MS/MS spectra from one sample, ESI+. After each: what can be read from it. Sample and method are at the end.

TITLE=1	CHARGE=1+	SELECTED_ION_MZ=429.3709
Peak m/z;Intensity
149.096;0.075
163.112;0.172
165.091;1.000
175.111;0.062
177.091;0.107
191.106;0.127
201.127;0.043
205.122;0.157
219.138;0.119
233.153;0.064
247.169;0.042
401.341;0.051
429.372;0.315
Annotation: Composition C29H49O2+; not identified further. Likely class: Prenol lipids. Confidence 0.99. Retention 16.3 min.
Peak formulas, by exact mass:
- m/z 149.096 C10H13O+
- m/z 163.112 C11H15O+
- m/z 165.091 C10H13O2+
- m/z 175.111 C12H15O+
- m/z 177.091 C11H13O2+
- m/z 191.106 C12H15O2+
- m/z 201.127 C14H17O+
- m/z 205.122 C13H17O2+
- m/z 219.138 C14H19O2+
- m/z 233.153 C15H21O2+
- m/z 247.169 C16H23O2+
- m/z 401.341 C27H45O2+ (C2H4 lost)
- m/z 429.372 precursor

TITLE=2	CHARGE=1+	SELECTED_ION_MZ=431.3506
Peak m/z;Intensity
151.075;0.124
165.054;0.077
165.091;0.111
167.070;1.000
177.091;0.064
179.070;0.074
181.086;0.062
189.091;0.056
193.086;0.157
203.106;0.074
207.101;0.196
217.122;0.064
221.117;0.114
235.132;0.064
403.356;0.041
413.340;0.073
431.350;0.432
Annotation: Composition C28H47O3+; not identified further. Confidence 0.99. Retention 16.3 min.
Peak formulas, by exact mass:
- m/z 151.075 C9H11O2+
- m/z 165.054 C9H9O3+
- m/z 165.091 C10H13O2+
- m/z 167.070 C9H11O3+
- m/z 177.091 C11H13O2+
- m/z 179.070 C10H11O3+
- m/z 181.086 C10H13O3+
- m/z 189.091 C12H13O2+
- m/z 193.086 C11H13O3+
- m/z 203.106 C13H15O2+
- m/z 207.101 C12H15O3+
- m/z 217.122 C14H17O2+
- m/z 221.117 C13H17O3+
- m/z 235.132 C14H19O3+
- m/z 403.356 C27H47O2+ (CO lost)
- m/z 413.340 C28H45O2+ (H2O lost)
- m/z 431.350 precursor

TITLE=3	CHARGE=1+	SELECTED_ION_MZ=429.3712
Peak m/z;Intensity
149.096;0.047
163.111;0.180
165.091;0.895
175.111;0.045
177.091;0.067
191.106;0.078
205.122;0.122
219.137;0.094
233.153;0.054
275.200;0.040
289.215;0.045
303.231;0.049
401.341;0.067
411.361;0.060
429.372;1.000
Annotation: Composition C29H49O2+; not identified further. Confidence 0.99. Retention 16.4 min.
Peak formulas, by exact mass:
- m/z 149.096 C10H13O+
- m/z 163.111 C11H15O+
- m/z 165.091 C10H13O2+
- m/z 175.111 C12H15O+
- m/z 177.091 C11H13O2+
- m/z 191.106 C12H15O2+
- m/z 205.122 C13H17O2+
- m/z 219.137 C14H19O2+
- m/z 233.153 C15H21O2+
- m/z 275.200 C18H27O2+
- m/z 289.215 C19H29O2+
- m/z 303.231 C20H31O2+
- m/z 401.341 C27H45O2+ (C2H4 lost)
- m/z 411.361 C29H47O+ (H2O lost)
- m/z 429.372 precursor

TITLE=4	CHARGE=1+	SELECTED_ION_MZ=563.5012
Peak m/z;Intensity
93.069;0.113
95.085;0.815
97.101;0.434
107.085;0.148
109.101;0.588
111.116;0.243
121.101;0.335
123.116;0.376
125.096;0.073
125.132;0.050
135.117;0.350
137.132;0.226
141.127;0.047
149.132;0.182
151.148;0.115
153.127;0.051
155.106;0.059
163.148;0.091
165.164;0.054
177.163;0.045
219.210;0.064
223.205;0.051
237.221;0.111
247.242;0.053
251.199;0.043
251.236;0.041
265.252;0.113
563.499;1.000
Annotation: Composition C36H67O4+; not identified further. Confidence 0.99. Retention 16.4 min.
Peak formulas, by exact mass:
- m/z 93.069 C7H9+
- m/z 95.085 C7H11+
- m/z 97.101 C7H13+
- m/z 107.085 C8H11+
- m/z 109.101 C8H13+
- m/z 111.116 C8H15+
- m/z 121.101 C9H13+
- m/z 123.116 C9H15+
- m/z 125.096 C8H13O+
- m/z 125.132 C9H17+
- m/z 135.117 C10H15+
- m/z 137.132 C10H17+
- m/z 141.127 C9H17O+
- m/z 149.132 C11H17+
- m/z 151.148 C11H19+
- m/z 153.127 C10H17O+
- m/z 155.106 C9H15O2+
- m/z 163.148 C12H19+
- m/z 165.164 C12H21+
- m/z 177.163 C13H21+
- m/z 219.210 C16H27+
- m/z 223.205 C15H27O+
- m/z 237.221 C16H29O+
- m/z 247.242 C18H31+
- m/z 251.199 C16H27O2+
- m/z 251.236 C17H31O+
- m/z 265.252 C18H33O+
- m/z 563.499 precursor

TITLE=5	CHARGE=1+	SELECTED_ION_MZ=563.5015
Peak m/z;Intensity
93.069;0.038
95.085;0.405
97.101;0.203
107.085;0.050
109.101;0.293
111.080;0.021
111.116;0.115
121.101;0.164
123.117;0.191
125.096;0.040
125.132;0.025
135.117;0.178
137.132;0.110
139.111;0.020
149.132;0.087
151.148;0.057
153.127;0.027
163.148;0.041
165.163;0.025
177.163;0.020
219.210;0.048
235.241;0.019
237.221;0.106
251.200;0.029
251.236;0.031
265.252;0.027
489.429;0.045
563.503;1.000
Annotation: Composition C36H67O4+; not identified further. Confidence 0.99. Retention 16.6 min.
Peak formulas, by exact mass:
- m/z 93.069 C7H9+
- m/z 95.085 C7H11+
- m/z 97.101 C7H13+
- m/z 107.085 C8H11+
- m/z 109.101 C8H13+
- m/z 111.080 C7H11O+
- m/z 111.116 C8H15+
- m/z 121.101 C9H13+
- m/z 123.117 C9H15+
- m/z 125.096 C8H13O+
- m/z 125.132 C9H17+
- m/z 135.117 C10H15+
- m/z 137.132 C10H17+
- m/z 139.111 C9H15O+
- m/z 149.132 C11H17+
- m/z 151.148 C11H19+
- m/z 153.127 C10H17O+
- m/z 163.148 C12H19+
- m/z 165.163 C12H21+
- m/z 177.163 C13H21+
- m/z 219.210 C16H27+
- m/z 235.241 C17H31+
- m/z 237.221 C16H29O+
- m/z 251.200 C16H27O2+
- m/z 251.236 C17H31O+
- m/z 265.252 C18H33O+
- m/z 489.429 C32H57O3+ (C4H10O lost)
- m/z 563.503 precursor

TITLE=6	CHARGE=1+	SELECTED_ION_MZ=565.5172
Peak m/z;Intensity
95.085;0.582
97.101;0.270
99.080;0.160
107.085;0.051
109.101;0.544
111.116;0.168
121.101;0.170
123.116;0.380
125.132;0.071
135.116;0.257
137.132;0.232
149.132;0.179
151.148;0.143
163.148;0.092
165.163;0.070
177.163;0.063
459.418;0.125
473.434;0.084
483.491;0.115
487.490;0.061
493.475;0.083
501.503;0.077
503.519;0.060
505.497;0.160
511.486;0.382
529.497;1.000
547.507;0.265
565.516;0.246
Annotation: Composition C36H69O4+; not identified further. Confidence 1.00. Retention 16.9 min.
Peak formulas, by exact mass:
- m/z 95.085 C7H11+
- m/z 97.101 C7H13+
- m/z 99.080 C6H11O+
- m/z 107.085 C8H11+
- m/z 109.101 C8H13+
- m/z 111.116 C8H15+
- m/z 121.101 C9H13+
- m/z 123.116 C9H15+
- m/z 125.132 C9H17+
- m/z 135.116 C10H15+
- m/z 137.132 C10H17+
- m/z 149.132 C11H17+
- m/z 151.148 C11H19+
- m/z 163.148 C12H19+
- m/z 165.163 C12H21+
- m/z 177.163 C13H21+
- m/z 483.491 C35H63+ (CH6O4 lost)
- m/z 493.475 C36H61+ (H8O4 lost)
- m/z 501.503 C35H65O+ (CH2O2 + H2O lost)
- m/z 503.519 C35H67O+ (CH2O3 lost)
- m/z 505.497 C34H65O2+ (C2H4O2 lost)
- m/z 511.486 C36H63O+ (3 H2O lost)
- m/z 529.497 C36H65O2+ (2 H2O lost)
- m/z 547.507 C36H67O3+ (H2O lost)
- m/z 565.516 precursor

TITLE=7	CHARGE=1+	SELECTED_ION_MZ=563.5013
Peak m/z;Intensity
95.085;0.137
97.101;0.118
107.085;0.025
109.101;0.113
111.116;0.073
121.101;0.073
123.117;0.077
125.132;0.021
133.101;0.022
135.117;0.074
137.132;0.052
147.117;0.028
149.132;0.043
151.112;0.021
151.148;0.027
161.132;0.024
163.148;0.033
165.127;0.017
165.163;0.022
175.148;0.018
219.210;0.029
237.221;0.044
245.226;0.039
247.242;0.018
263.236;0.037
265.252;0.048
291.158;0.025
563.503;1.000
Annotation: Composition C36H67O4+; not identified further. Confidence 0.99. Retention 16.9 min.
Peak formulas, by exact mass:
- m/z 95.085 C7H11+
- m/z 97.101 C7H13+
- m/z 107.085 C8H11+
- m/z 109.101 C8H13+
- m/z 111.116 C8H15+
- m/z 121.101 C9H13+
- m/z 123.117 C9H15+
- m/z 125.132 C9H17+
- m/z 133.101 C10H13+
- m/z 135.117 C10H15+
- m/z 137.132 C10H17+
- m/z 147.117 C11H15+
- m/z 149.132 C11H17+
- m/z 151.112 C10H15O+
- m/z 151.148 C11H19+
- m/z 161.132 C12H17+
- m/z 163.148 C12H19+
- m/z 165.127 C11H17O+
- m/z 165.163 C12H21+
- m/z 175.148 C13H19+
- m/z 219.210 C16H27+
- m/z 237.221 C16H29O+
- m/z 245.226 C18H29+
- m/z 247.242 C18H31+
- m/z 263.236 C18H31O+
- m/z 265.252 C18H33O+
- m/z 563.503 precursor

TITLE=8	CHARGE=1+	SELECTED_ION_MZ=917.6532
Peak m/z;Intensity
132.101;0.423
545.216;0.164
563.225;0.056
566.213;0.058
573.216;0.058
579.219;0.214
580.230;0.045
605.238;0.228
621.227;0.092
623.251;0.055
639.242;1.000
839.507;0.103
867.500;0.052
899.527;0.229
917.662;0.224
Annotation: Unknown. Retention 16.9 min.

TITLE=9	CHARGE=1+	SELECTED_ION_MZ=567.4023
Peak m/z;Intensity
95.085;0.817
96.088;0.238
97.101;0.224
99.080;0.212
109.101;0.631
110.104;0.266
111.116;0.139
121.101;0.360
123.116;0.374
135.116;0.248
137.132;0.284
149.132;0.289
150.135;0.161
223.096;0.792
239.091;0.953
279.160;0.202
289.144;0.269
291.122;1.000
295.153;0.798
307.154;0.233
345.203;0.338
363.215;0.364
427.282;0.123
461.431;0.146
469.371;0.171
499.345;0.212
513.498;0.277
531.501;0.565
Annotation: C36H55O5+; most likely C36H54O5 as [M+H]+. No structure assigned. Confidence 0.91. Retention 17.0 min.
Peak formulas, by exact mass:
- m/z 95.085 C7H11+
- m/z 97.101 C7H13+
- m/z 99.080 C6H11O+
- m/z 109.101 C8H13+
- m/z 111.116 C8H15+
- m/z 121.101 C9H13+
- m/z 123.116 C9H15+
- m/z 135.116 C10H15+
- m/z 137.132 C10H17+
- m/z 149.132 C11H17+
- m/z 223.096 C12H15O4+
- m/z 239.091 C12H15O5+
- m/z 291.122 C16H19O5+
- m/z 295.153 C16H23O5+
- m/z 307.154 C17H23O5+
- m/z 363.215 C21H31O5+
- m/z 427.282 C27H39O4+

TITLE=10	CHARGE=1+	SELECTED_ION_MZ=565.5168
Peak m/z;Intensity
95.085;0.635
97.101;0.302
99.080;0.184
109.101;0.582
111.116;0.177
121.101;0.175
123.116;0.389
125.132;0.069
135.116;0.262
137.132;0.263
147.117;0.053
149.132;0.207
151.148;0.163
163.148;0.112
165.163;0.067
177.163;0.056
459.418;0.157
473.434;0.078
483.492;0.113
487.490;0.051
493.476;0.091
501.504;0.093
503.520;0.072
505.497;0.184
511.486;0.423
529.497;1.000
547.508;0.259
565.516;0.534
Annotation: Composition C36H69O4+; not identified further. Likely class: Fatty Acyls. Confidence 1.00. Retention 17.1 min.
Peak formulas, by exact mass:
- m/z 95.085 C7H11+
- m/z 97.101 C7H13+
- m/z 99.080 C6H11O+
- m/z 109.101 C8H13+
- m/z 111.116 C8H15+
- m/z 121.101 C9H13+
- m/z 123.116 C9H15+
- m/z 125.132 C9H17+
- m/z 135.116 C10H15+
- m/z 137.132 C10H17+
- m/z 147.117 C11H15+
- m/z 149.132 C11H17+
- m/z 151.148 C11H19+
- m/z 163.148 C12H19+
- m/z 165.163 C12H21+
- m/z 177.163 C13H21+
- m/z 483.492 C35H63+ (CH6O4 lost)
- m/z 493.476 C36H61+ (H8O4 lost)
- m/z 505.497 C34H65O2+ (C2H4O2 lost)
- m/z 511.486 C36H63O+ (3 H2O lost)
- m/z 529.497 C36H65O2+ (2 H2O lost)
- m/z 547.508 C36H67O3+ (H2O lost)
- m/z 565.516 precursor

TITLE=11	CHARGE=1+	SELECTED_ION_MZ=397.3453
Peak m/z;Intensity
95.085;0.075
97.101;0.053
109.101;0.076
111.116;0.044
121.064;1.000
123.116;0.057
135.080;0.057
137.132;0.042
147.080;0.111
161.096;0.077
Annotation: Ion formula probably C28H45O+. Confidence 0.81. Retention 17.2 min.
Peak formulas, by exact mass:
- m/z 95.085 C7H11+
- m/z 97.101 C7H13+
- m/z 109.101 C8H13+
- m/z 111.116 C8H15+
- m/z 121.064 C8H9O+
- m/z 123.116 C9H15+
- m/z 135.080 C9H11O+
- m/z 137.132 C10H17+
- m/z 147.080 C10H11O+
- m/z 161.096 C11H13O+

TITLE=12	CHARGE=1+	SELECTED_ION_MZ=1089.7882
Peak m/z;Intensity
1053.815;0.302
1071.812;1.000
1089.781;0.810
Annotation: No annotation. Retention 17.3 min.

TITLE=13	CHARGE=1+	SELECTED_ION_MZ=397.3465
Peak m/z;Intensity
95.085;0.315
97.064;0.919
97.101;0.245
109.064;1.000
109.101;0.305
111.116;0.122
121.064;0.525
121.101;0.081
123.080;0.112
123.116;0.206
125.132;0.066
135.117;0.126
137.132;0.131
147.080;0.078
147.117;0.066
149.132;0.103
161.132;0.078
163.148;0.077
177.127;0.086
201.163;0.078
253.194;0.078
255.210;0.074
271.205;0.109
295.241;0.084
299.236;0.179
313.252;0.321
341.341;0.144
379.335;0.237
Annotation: Formula C28H44O ([M+H]+), rings plus double bonds: 7. No structure assigned. Retention 17.4 min.
Peak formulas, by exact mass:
- m/z 95.085 C7H11+
- m/z 97.064 C6H9O+
- m/z 97.101 C7H13+
- m/z 109.064 C7H9O+
- m/z 109.101 C8H13+
- m/z 111.116 C8H15+
- m/z 121.064 C8H9O+
- m/z 121.101 C9H13+
- m/z 123.080 C8H11O+
- m/z 123.116 C9H15+
- m/z 125.132 C9H17+
- m/z 135.117 C10H15+
- m/z 137.132 C10H17+
- m/z 147.080 C10H11O+
- m/z 147.117 C11H15+
- m/z 149.132 C11H17+
- m/z 161.132 C12H17+
- m/z 163.148 C12H19+
- m/z 177.127 C12H17O+
- m/z 201.163 C15H21+
- m/z 253.194 C19H25+
- m/z 255.210 C19H27+
- m/z 271.205 C19H27O+
- m/z 295.241 C22H31+
- m/z 299.236 C21H31O+ (C7H14 lost)
- m/z 313.252 C22H33O+ (C6H12 lost)
- m/z 379.335 C28H43+ (H2O lost)

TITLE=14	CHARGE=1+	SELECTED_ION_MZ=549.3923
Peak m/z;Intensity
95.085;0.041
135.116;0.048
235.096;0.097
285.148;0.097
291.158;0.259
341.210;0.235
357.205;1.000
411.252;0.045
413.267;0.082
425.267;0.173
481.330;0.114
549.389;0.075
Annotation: Ion formula probably C36H53O4+. Confidence 0.79. Retention 17.4 min.
Peak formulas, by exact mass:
- m/z 95.085 C7H11+
- m/z 135.116 C10H15+
- m/z 235.096 C13H15O4+
- m/z 285.148 C18H21O3+
- m/z 291.158 C17H23O4+
- m/z 341.210 C22H29O3+
- m/z 357.205 C22H29O4+
- m/z 411.252 C26H35O4+
- m/z 413.267 C26H37O4+
- m/z 425.267 C27H37O4+
- m/z 481.330 C31H45O4+ (C5H8 lost)
- m/z 549.389 precursor

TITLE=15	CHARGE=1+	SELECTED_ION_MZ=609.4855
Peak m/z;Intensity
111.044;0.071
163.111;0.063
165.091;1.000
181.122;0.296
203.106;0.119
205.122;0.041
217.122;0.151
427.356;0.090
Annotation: Ion formula probably C40H65O4+. Confidence 0.81. Retention 17.5 min.
Peak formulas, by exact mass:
- m/z 111.044 C6H7O2+
- m/z 163.111 C11H15O+
- m/z 165.091 C10H13O2+
- m/z 181.122 C11H17O2+
- m/z 203.106 C13H15O2+
- m/z 205.122 C13H17O2+
- m/z 217.122 C14H17O2+
- m/z 427.356 C29H47O2+

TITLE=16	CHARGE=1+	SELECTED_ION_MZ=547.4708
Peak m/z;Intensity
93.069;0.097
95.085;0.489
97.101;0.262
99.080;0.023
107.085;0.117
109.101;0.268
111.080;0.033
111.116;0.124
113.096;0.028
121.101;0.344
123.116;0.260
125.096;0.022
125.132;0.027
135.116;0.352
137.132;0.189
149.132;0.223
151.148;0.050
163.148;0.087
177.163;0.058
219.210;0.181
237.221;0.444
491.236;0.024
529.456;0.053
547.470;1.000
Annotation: C35H63O4+; most likely C35H64O5 as [M+H-H2O]+. No structure assigned. Confidence 0.91. Retention 17.5 min.
Peak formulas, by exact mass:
- m/z 93.069 C7H9+
- m/z 95.085 C7H11+
- m/z 97.101 C7H13+
- m/z 99.080 C6H11O+
- m/z 107.085 C8H11+
- m/z 109.101 C8H13+
- m/z 111.080 C7H11O+
- m/z 111.116 C8H15+
- m/z 113.096 C7H13O+
- m/z 121.101 C9H13+
- m/z 123.116 C9H15+
- m/z 125.096 C8H13O+
- m/z 125.132 C9H17+
- m/z 135.116 C10H15+
- m/z 137.132 C10H17+
- m/z 149.132 C11H17+
- m/z 151.148 C11H19+
- m/z 163.148 C12H19+
- m/z 177.163 C13H21+
- m/z 219.210 C16H27+
- m/z 237.221 C16H29O+
- m/z 547.470 precursor

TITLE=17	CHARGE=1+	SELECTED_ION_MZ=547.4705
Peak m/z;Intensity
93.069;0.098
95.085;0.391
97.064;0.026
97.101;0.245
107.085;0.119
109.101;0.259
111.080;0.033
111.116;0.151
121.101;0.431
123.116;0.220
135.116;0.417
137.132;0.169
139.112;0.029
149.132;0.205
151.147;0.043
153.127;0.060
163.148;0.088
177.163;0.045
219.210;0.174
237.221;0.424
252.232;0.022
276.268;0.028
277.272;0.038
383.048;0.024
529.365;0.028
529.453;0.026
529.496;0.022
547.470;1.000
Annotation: Composition C35H63O4+; not identified further. Confidence 0.97. Retention 17.7 min.
Peak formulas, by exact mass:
- m/z 93.069 C7H9+
- m/z 95.085 C7H11+
- m/z 97.064 C6H9O+
- m/z 97.101 C7H13+
- m/z 107.085 C8H11+
- m/z 109.101 C8H13+
- m/z 111.080 C7H11O+
- m/z 111.116 C8H15+
- m/z 121.101 C9H13+
- m/z 123.116 C9H15+
- m/z 135.116 C10H15+
- m/z 137.132 C10H17+
- m/z 139.112 C9H15O+
- m/z 149.132 C11H17+
- m/z 151.147 C11H19+
- m/z 153.127 C10H17O+
- m/z 163.148 C12H19+
- m/z 177.163 C13H21+
- m/z 219.210 C16H27+
- m/z 237.221 C16H29O+
- m/z 547.470 precursor

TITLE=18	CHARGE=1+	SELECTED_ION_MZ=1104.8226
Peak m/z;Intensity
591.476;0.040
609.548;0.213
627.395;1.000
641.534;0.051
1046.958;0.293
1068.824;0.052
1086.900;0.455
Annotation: Not annotated. Retention 17.7 min.

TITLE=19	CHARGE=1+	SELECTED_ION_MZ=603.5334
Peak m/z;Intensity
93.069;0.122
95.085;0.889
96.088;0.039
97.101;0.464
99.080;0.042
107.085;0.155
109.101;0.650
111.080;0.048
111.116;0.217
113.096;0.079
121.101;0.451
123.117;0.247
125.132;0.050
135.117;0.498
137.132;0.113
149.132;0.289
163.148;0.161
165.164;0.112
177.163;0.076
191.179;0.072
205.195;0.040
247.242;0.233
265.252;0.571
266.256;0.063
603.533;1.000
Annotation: C39H71O4+; most likely C39H72O5 as [M+H-H2O]+. No structure assigned. Confidence 0.96. Retention 17.8 min.
Peak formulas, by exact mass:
- m/z 93.069 C7H9+
- m/z 95.085 C7H11+
- m/z 97.101 C7H13+
- m/z 99.080 C6H11O+
- m/z 107.085 C8H11+
- m/z 109.101 C8H13+
- m/z 111.080 C7H11O+
- m/z 111.116 C8H15+
- m/z 113.096 C7H13O+
- m/z 121.101 C9H13+
- m/z 123.117 C9H15+
- m/z 125.132 C9H17+
- m/z 135.117 C10H15+
- m/z 137.132 C10H17+
- m/z 149.132 C11H17+
- m/z 163.148 C12H19+
- m/z 165.164 C12H21+
- m/z 177.163 C13H21+
- m/z 191.179 C14H23+
- m/z 205.195 C15H25+
- m/z 247.242 C18H31+
- m/z 265.252 C18H33O+
- m/z 603.533 precursor

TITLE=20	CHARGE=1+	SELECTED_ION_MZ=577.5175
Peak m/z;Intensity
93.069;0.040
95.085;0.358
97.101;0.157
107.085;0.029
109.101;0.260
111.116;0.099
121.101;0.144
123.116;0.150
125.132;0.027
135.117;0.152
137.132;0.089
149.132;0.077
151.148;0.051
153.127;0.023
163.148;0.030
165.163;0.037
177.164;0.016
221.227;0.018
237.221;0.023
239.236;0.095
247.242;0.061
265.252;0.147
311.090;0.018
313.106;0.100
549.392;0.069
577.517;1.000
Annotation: Composition C37H69O4+; not identified further. Confidence 1.00. Retention 17.8 min.
Peak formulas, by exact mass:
- m/z 93.069 C7H9+
- m/z 95.085 C7H11+
- m/z 97.101 C7H13+
- m/z 107.085 C8H11+
- m/z 109.101 C8H13+
- m/z 111.116 C8H15+
- m/z 121.101 C9H13+
- m/z 123.116 C9H15+
- m/z 125.132 C9H17+
- m/z 135.117 C10H15+
- m/z 137.132 C10H17+
- m/z 149.132 C11H17+
- m/z 151.148 C11H19+
- m/z 153.127 C10H17O+
- m/z 163.148 C12H19+
- m/z 165.163 C12H21+
- m/z 177.164 C13H21+
- m/z 221.227 C16H29+
- m/z 237.221 C16H29O+
- m/z 239.236 C16H31O+
- m/z 247.242 C18H31+
- m/z 265.252 C18H33O+
- m/z 577.517 precursor

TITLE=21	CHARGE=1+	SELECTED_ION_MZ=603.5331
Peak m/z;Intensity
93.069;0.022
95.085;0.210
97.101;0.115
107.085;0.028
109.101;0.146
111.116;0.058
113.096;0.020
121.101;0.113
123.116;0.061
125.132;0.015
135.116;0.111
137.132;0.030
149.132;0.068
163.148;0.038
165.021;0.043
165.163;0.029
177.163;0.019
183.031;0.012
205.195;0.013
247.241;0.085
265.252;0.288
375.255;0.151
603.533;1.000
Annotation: C39H71O4+; most likely C39H72O5 as [M+H-H2O]+. No structure assigned. Confidence 0.94. Retention 17.9 min.
Peak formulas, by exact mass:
- m/z 93.069 C7H9+
- m/z 95.085 C7H11+
- m/z 97.101 C7H13+
- m/z 107.085 C8H11+
- m/z 109.101 C8H13+
- m/z 111.116 C8H15+
- m/z 113.096 C7H13O+
- m/z 121.101 C9H13+
- m/z 123.116 C9H15+
- m/z 125.132 C9H17+
- m/z 135.116 C10H15+
- m/z 137.132 C10H17+
- m/z 149.132 C11H17+
- m/z 163.148 C12H19+
- m/z 165.163 C12H21+
- m/z 177.163 C13H21+
- m/z 205.195 C15H25+
- m/z 247.241 C18H31+
- m/z 265.252 C18H33O+
- m/z 603.533 precursor

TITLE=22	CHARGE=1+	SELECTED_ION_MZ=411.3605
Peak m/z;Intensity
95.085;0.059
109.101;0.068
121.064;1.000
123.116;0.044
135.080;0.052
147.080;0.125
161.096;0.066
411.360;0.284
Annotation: Composition C29H47O+; not identified further. Confidence 1.00. Retention 18.2 min.
Peak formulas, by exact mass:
- m/z 95.085 C7H11+
- m/z 109.101 C8H13+
- m/z 121.064 C8H9O+
- m/z 123.116 C9H15+
- m/z 135.080 C9H11O+
- m/z 147.080 C10H11O+
- m/z 161.096 C11H13O+
- m/z 411.360 precursor

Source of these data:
Source given for the study: soil microbial community
MS platform: LTQ Orbitrap Velos Pro
This injection: material: arid grassland soil; treatment: rewetting with water to 19% gravimetric water; method: LC-MS/MS positive mode, reversed-phase lipidomics; time: 30 min after wet-up
Study: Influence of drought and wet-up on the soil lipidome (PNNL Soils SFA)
Tags: soil lipidomics, drought, wet-up
